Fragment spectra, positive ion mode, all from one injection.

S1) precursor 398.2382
85.029 | 1.000 [C4H5O2+]
103.039 | 0.785 [C4H7O3+]
398.239 | 0.683 [C17H36NO9+ precursor]
381.212 | 0.581 [C17H33O9+ (NH3 lost)]
87.044 | 0.350 [C4H7O2+]
89.060 | 0.271 [C4H9O2+]
60.081 | 0.181 [C3H10N+]
133.086 | 0.169 [C6H13O3+]
226.849 | 0.152
129.091 | 0.145 [C7H13O2+]
85.065 | 0.143 [C5H9O+]
201.127 | 0.137 [C14H17O+]
135.080 | 0.136 [C9H11O+]
71.049 | 0.123 [C4H7O+]
173.132 | 0.122 [C13H17+]
143.070 | 0.114 [C7H11O3+]
81.070 | 0.109 [C6H9+]
219.138 | 0.103 [C14H19O2+]
79.054 | 0.100 [C6H7+]
93.070 | 0.099 [C7H9+]
95.086 | 0.095 [C7H11+]
226.843 | 0.091
73.029 | 0.084 [C3H5O2+]
131.085 | 0.081 [C10H11+]
119.086 | 0.078 [C9H11+]
144.102 | 0.078 [C7H14NO2+]
121.065 | 0.074 [C8H9O+]
67.054 | 0.073 [C5H7+]
ID: Tentative composition C17H36NO9+. (p = 0.57). Collision energy 30.

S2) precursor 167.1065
167.107 | 1.000 [C10H15O2+ precursor]
107.086 | 0.854 [C8H11+ (C2H4O2 lost)]
121.101 | 0.760 [C9H13+ (CH2O2 lost)]
149.096 | 0.747 [C10H13O+ (H2O lost)]
93.070 | 0.371 [C7H9+ (C3H6O2 lost)]
79.054 | 0.325 [C6H7+ (C4H8O2 lost)]
131.086 | 0.160 [C10H11+ (2 H2O lost)]
105.070 | 0.143 [C8H9+ (C2H6O2 lost)]
109.065 | 0.128 [C7H9O+ (C3H6O lost)]
123.080 | 0.122 [C8H11O+ (C2H4O lost)]
81.070 | 0.101 [C6H9+ (C4H6O2 lost)]
67.054 | 0.094 [C5H7+]
121.065 | 0.083 [C8H9O+ (C2H6O lost)]
91.054 | 0.082 [C7H7+ (C3H8O2 lost)]
95.086 | 0.080 [C7H11+ (C3H4O2 lost)]
57.034 | 0.079 [C3H5O+]
83.049 | 0.073 [C5H7O+ (C5H8O lost)]
107.049 | 0.073 [C7H7O+ (C3H8O lost)]
125.096 | 0.068 [C8H13O+ (C2H2O lost)]
43.018 | 0.067 [C2H3O+]
139.112 | 0.065 [C9H15O+ (CO lost)]
95.049 | 0.057 [C6H7O+ (C4H8O lost)]
71.049 | 0.053 [C4H7O+ (C6H8O lost)]
123.044 | 0.046 [C7H7O2+ (C3H8 lost)]
97.065 | 0.044 [C6H9O+ (C4H6O lost)]
69.034 | 0.041 [C4H5O+ (C6H10O lost)]
123.092 | 0.039
69.070 | 0.039 [C5H9+ (C5H6O2 lost)]
ID: Ion formula C10H15O2+; adduct and structure open. (p = 1.00). Collision energy 30.

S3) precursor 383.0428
383.043 | 1.000 [C16H15O9S+ precursor]
153.018 | 0.903 [C7H5O4+]
303.086 | 0.802 [C16H15O6+ (SO3 lost)]
177.055 | 0.608 [C10H9O3+]
171.029 | 0.143 [C7H7O5+]
179.034 | 0.104 [C9H7O4+]
163.039 | 0.074 [C9H7O3+]
226.853 | 0.061
137.060 | 0.060 [C8H9O2+]
188.071 | 0.042
149.060 | 0.037 [C9H9O2+]
145.028 | 0.035
146.060 | 0.029
159.092 | 0.025
151.075 | 0.025
117.033 | 0.021
205.097 | 0.020
89.060 | 0.020
67.018 | 0.020
201.055 | 0.019
135.044 | 0.019
ID: Likely formula C16H14O9S ([M+H]+, ion C16H15O9S+). (p = 0.97). Collision energy 30.
Structure candidates for C16H14O9S [M+H]+, most likely first: Hesperetin 7-sulfate, COc1ccc(C2CC(=O)c3c(O)cc(OS(=O)(=O)O)cc3O2)cc1O (0.09); COc1cc(C2CC(=O)c3c(O)cc(OS(=O)(=O)O)cc3O2)ccc1O (0.04); something else (0.87)

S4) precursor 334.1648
334.165 | 1.000 [C18H24NO5+ precursor]
259.133 | 0.823 [C16H19O3+ (C2H5NO2 lost)]
85.028 | 0.437 [C4H5O2+]
231.138 | 0.426 [C15H19O2+]
165.091 | 0.160 [C10H13O2+]
76.039 | 0.153 [C2H6NO2+]
189.091 | 0.150 [C12H13O2+]
226.849 | 0.140
217.122 | 0.117 [C14H17O2+]
241.122 | 0.113 [C16H17O2+ (C2H7NO3 lost)]
131.090 | 0.112
83.086 | 0.111 [C6H11+]
179.070 | 0.099 [C10H11O3+]
203.107 | 0.089 [C13H15O2+]
288.161 | 0.088
93.070 | 0.088 [C7H9+]
151.075 | 0.083 [C9H11O2+]
215.106 | 0.072 [C14H15O2+]
199.112 | 0.069 [C14H15O+]
213.128 | 0.068 [C15H17O+]
316.156 | 0.066
91.054 | 0.065 [C7H7+]
130.050 | 0.060 [C5H8NO3+]
69.070 | 0.056 [C5H9+]
216.114 | 0.055
226.098 | 0.053
60.081 | 0.053 [C3H10N+]
139.075 | 0.052 [C8H11O2+]
ID: Likely formula C18H23NO5 ([M+H]+, ion C18H24NO5+). Likely class: Carboxylic acids and derivatives. (p = 0.72). Collision energy 30.

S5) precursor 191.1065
191.107 | 1.000 [C12H15O2+ precursor]
173.096 | 0.276 [C12H13O+ (H2O lost)]
145.101 | 0.215 [C11H13+ (CH2O2 lost)]
149.060 | 0.212 [C9H9O2+ (C3H6 lost)]
131.085 | 0.181 [C10H11+ (C2H4O2 lost)]
107.049 | 0.154 [C7H7O+ (C5H8O lost)]
131.049 | 0.146 [C9H7O+ (C3H8O lost)]
155.085 | 0.115 [C12H11+ (2 H2O lost)]
163.112 | 0.101 [C11H15O+ (CO lost)]
95.049 | 0.093 [C6H7O+ (C6H8O lost)]
91.054 | 0.092 [C7H7+]
117.070 | 0.083 [C9H9+ (C3H6O2 lost)]
133.065 | 0.076 [C9H9O+ (C3H6O lost)]
147.080 | 0.068 [C10H11O+ (C2H4O lost)]
145.065 | 0.064 [C10H9O+ (C2H6O lost)]
79.054 | 0.063 [C6H7+]
147.044 | 0.061 [C9H7O2+ (C3H8 lost)]
67.054 | 0.061 [C5H7+]
149.096 | 0.053 [C10H13O+ (C2H2O lost)]
103.054 | 0.048 [C8H7+ (C4H8O2 lost)]
93.070 | 0.046 [C7H9+ (C5H6O2 lost)]
97.065 | 0.045 [C6H9O+ (C6H6O lost)]
105.070 | 0.044 [C8H9+ (C4H6O2 lost)]
163.075 | 0.037 [C10H11O2+ (C2H4 lost)]
129.070 | 0.037 [C10H9+ (C2H6O2 lost)]
107.085 | 0.036 [C8H11+ (C4H4O2 lost)]
121.101 | 0.032 [C9H13+ (C3H2O2 lost)]
109.065 | 0.032 [C7H9O+ (C5H6O lost)]
ID: Ion formula C12H15O2+; adduct and structure open. (p = 1.00). Collision energy 30.
